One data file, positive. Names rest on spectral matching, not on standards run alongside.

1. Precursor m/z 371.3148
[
55.054 ... 12 (C4H7+)
57.070 ... 29 (C4H9+)
69.070 ... 7
71.085 ... 30 (C5H11+)
83.049 ... 10 (C5H7O+)
91.057 ... 23
95.085 ... 6
97.101 ... 9
101.060 ... 70 (C5H9O2+)
111.044 ... 65 (C6H7O2+)
123.080 ... 5
129.054 ... 82 (C6H9O3+)
147.065 ... 100 (C6H11O4+)
285.008 ... 10
]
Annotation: [M+H]+ of C22H42O4. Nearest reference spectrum Di(2-ethylhexyl) adipate, C(CCC)C(CC)COC(=O)CCCCC(=O)OCC(CC)CCCC; the fit is partial, so an isomer is as likely. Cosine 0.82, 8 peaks. It comes off at 9 s.

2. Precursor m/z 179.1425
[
67.054 ... 43 (C5H7+ loss of C7H12O)
81.070 ... 79 (C6H9+ loss of C6H10O)
95.085 ... 74 (C7H11+ loss of C5H8O)
105.070 ... 36 (C8H9+ loss of C4H10O)
109.101 ... 33 (C8H13+ loss of C4H6O)
119.085 ... 35 (C9H11+ loss of C3H8O)
120.044 ... 34
133.064 ... 26
133.101 ... 32 (C10H13+ loss of C2H6O)
135.116 ... 21 (C10H15+ loss of C2H4O)
137.082 ... 66
161.059 ... 27
161.132 ... 72 (C12H17+ loss of H2O)
179.142 ... 100 (precursor)
]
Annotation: The ion is C12H19O+. It comes off at 9 s.

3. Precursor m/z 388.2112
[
81.070 ... 12 (C6H9+)
100.039 ... 24 (C4H6NO2+)
126.055 ... 30 (C6H8NO2+)
138.055 ... 27 (C7H8NO2+)
144.065 ... 29 (C6H10NO3+)
152.070 ... 64 (C8H10NO2+)
154.049 ... 11 (C7H8NO3+)
159.117 ... 29 (C12H15+)
173.132 ... 94 (C13H17+)
180.065 ... 70 (C9H10NO3+)
199.148 ... 100 (C15H19+ loss of C7H11NO5)
298.178 ... 47
324.195 ... 29 (C21H26NO2+ loss of CH2O2 + H2O)
342.205 ... 70 (C21H28NO3+ loss of CH2O2)
]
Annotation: The ion is C22H30NO5+. It comes off at 10 s.

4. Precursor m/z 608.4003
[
58.065 ... 22 (C3H8N+)
100.112 ... 19 (C6H14N+)
114.055 ... 39 (C5H8NO2+)
157.097 ... 42 (C7H13N2O2+)
175.108 ... 14 (C7H15N2O3+)
194.117 ... 100 (C11H16NO2+)
271.164 ... 9 (C13H23N2O4+)
368.254 ... 16 (C19H34N3O4+)
383.140 ... 7
453.306 ... 67 (C23H41N4O5+ loss of C8H13NO2)
454.311 ... 8
481.301 ... 54 (C24H41N4O6+ loss of C7H13NO)
495.263 ... 15
608.398 ... 22 (precursor)
]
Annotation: Likely formula C31H53N5O7 ([M+H]+, ion C31H54N5O7+). It comes off at 10 s.
Possible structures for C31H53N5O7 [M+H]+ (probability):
- CCC(C)C1NC(=O)C2CCCN2C(=O)C(C(C)CC)OC(=O)CCNC(=O)C(C)N(C)C(=O)C(C(C)CC)N(C)C1=O, p=7%
- CCC(C)C1N=C(O)C2CCCN2C(=O)C(CC(C)C)OC(=O)CCN=C(O)C(C)N(C)C(=O)C(C(C)CC)N(C)C1=O, p=6%
- not listed, p=87%

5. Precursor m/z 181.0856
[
67.054 ... 56 (C5H7+ loss of C5H6O3)
69.070 ... 57 (C5H9+ loss of C5H4O3)
79.054 ... 57 (C6H7+ loss of C4H6O3)
81.070 ... 86 (C6H9+ loss of C4H4O3)
83.085 ... 62 (C6H11+ loss of C4H2O3)
93.070 ... 94 (C7H9+ loss of C3H4O3)
97.065 ... 69 (C6H9O+ loss of C4H4O2)
107.085 ... 99 (C8H11+ loss of C2H2O3)
121.101 ... 84
135.080 ... 81 (C9H11O+ loss of CH2O2)
135.116 ... 74
163.075 ... 65 (C10H11O2+ loss of H2O)
163.148 ... 86
181.085 ... 100 (precursor)
]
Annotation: The ion is C10H13O3+. It comes off at 10 s.

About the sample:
Sample origin: Alternaria
Mass spectrometer: Q Exactive
Study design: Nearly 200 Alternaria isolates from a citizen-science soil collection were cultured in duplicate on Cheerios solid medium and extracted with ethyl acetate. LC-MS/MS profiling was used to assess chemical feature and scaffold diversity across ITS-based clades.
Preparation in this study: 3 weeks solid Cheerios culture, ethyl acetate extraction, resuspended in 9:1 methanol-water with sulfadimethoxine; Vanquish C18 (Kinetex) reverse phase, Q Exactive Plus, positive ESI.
Extract: ethyl acetate
Method: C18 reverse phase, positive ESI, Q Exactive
Material: fungal culture extract
Time: 3 weeks
Data set: Chemical and Genetic Fungal Diversity
Repository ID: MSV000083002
